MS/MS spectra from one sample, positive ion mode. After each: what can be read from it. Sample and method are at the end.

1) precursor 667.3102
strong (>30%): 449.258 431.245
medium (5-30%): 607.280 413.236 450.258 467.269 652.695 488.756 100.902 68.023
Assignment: No confident match or formula. Elutes at 5.0 min.

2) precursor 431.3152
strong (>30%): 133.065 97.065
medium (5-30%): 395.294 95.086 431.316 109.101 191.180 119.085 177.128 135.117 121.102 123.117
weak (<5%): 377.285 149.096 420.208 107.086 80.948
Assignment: Peaks explained: 395.294 C27H39O2+, 133.065 C9H9O+, 97.065 C6H9O+, 95.086 C7H11+. Composition C27H43O4+; not identified further. Elutes at 5.3 min.

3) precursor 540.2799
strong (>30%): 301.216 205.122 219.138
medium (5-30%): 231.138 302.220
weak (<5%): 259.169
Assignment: Fragment formulas: 301.216 C20H29O2+, 219.138 C14H19O2+, 205.122 C13H17O2+. Ion C27H42NO10+, likely [M+NH4]+ of C27H38O10; structure open. Likely class: Prenol lipids. Elutes at 5.5 min.

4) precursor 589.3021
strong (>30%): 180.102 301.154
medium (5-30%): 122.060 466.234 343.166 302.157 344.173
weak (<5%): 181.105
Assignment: Assigned ions: 301.154 C17H21N2O3+, 180.102 C10H14NO2+. Ion C33H41N4O6+, likely [M+H]+ of C33H40N4O6; structure open. Likely class: Tetrapyrroles and derivatives. Elutes at 5.1 min.
Chance of each structure for C33H40N4O6 [M+H]+: C=CC1=C(C)C(Cc2[nH]c(Cc3[nH]c(CC4NC(=O)C(C)=C4C=C)c(C)c3CCC(=O)O)c(CCC(=O)O)c2C)NC1=O: 0.23; CCC1=C(C)C(=O)NC1=Cc1[nH]c(Cc2[nH]c(C=C3NC(=O)C(C)=C3CC)c(C)c2CCC(=O)O)c(CCC(=O)O)c1C: 0.03; C=CC1=C(C)C(Cc2[nH]c(Cc3[nH]c(CC4NC(=O)C(C=C)=C4C)c(C)c3CCC(=O)O)c(CCC(=O)O)c2C)NC1=O (in silico): 0.03; other: 0.71

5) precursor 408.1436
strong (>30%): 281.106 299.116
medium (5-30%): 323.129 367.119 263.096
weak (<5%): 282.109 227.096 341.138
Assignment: No confident match or formula. Elutes at 5.2 min.

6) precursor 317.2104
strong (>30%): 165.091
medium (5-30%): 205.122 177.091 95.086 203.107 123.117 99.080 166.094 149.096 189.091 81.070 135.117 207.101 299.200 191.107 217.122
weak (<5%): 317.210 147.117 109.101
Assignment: Fragment formulas: 205.122 C13H17O2+, 203.107 C13H15O2+, 177.091 C11H13O2+, 165.091 C10H13O2+, 123.117 C9H15+, 95.086 C7H11+. Composition C20H29O3+; not identified further. Elutes at 5.4 min.

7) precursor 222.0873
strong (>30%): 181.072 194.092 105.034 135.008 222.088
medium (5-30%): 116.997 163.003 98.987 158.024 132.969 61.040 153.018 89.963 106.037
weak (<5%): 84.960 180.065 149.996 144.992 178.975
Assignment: Unassigned. Elutes at 5.2 min.

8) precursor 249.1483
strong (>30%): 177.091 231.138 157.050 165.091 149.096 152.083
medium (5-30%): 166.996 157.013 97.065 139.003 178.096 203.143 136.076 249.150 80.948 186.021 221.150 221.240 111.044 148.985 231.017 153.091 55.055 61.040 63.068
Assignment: Main product ions: 231.138 C15H19O2+, 203.143 C14H19O+, 177.091 C11H13O2+, 165.091 C10H13O2+, 149.096 C10H13O+, 97.065 C6H9O+. Composition C15H21O3+; not identified further. Elutes at 5.3 min.

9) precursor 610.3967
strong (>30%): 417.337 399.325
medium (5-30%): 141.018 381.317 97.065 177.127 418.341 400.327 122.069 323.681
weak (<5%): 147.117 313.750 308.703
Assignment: Fragments: 417.337 C27H45O3+, 399.325 C27H43O2+, 381.317 C27H41O+, 141.018 C6H5O4+. Ion C33H56NO9+, likely [M+NH4]+ of C33H52O9; structure open. Likely class: Steroids and steroid derivatives. Elutes at 5.4 min.

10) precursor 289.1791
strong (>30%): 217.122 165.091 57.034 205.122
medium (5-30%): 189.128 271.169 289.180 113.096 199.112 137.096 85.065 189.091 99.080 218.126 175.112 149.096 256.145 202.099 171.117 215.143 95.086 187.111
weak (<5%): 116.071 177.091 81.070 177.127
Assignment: Fragment formulas: 271.169 C18H23O2+, 217.122 C14H17O2+, 205.122 C13H17O2+, 189.128 C13H17O+, 165.091 C10H13O2+, 57.034 C3H5O+. Composition C18H25O3+; not identified further. Elutes at 5.1 min.

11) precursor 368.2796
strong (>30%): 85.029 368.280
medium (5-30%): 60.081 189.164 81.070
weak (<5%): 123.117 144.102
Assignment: Composition C21H38NO4+; not identified further. Likely class: Fatty Acyls. Elutes at 5.2 min.

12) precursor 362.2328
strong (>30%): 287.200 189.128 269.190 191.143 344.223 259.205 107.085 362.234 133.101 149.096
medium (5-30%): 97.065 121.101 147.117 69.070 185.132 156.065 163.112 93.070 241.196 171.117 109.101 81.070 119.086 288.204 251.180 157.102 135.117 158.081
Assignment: Fragment formulas: 344.223 C21H30NO3+, 287.200 C19H27O2+, 269.190 C19H25O+, 259.205 C18H27O+, 191.143 C13H19O+, 189.128 C13H17O+. Ion C21H32NO4+, likely [M+H]+ of C21H31NO4; structure open. Elutes at 5.0 min.

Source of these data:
Sample origin: Homo sapiens
MS platform: Q Exactive
Study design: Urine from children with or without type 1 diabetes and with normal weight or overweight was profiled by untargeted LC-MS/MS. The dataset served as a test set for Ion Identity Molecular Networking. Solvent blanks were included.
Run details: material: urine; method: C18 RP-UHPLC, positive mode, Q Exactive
Study: IIN - Seed Urine Data
